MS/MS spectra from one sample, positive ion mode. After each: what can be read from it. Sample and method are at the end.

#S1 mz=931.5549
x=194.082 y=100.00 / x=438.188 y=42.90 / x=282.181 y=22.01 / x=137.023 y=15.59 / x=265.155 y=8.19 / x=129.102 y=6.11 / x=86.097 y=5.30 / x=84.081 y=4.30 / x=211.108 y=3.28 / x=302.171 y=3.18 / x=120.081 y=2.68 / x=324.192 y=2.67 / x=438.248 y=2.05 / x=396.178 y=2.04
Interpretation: No annotation. Elutes at 4.7 min.

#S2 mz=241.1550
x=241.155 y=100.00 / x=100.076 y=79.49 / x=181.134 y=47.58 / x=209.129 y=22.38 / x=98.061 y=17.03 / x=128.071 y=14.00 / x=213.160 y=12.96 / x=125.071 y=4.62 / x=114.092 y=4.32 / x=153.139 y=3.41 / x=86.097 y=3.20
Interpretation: Ion formula C12H21N2O3+; adduct and structure open. Class: Carboxylic acids and derivatives. Confidence 0.99. Elutes at 4.7 min.

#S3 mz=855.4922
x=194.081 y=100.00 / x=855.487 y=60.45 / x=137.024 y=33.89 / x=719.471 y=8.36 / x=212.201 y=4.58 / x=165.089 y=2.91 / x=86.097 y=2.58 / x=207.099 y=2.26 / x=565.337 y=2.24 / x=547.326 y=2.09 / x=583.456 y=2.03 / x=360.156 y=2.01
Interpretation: Unknown. Elutes at 4.7 min.

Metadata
Source: Alteromonas
Mass spectrometer: Q Exactive
Preparation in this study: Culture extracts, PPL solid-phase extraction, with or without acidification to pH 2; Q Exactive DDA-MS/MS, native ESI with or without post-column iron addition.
Medium: iron-free medium
Genotype: wild type
Extract: PPL SPE, acidified to pH 2
Data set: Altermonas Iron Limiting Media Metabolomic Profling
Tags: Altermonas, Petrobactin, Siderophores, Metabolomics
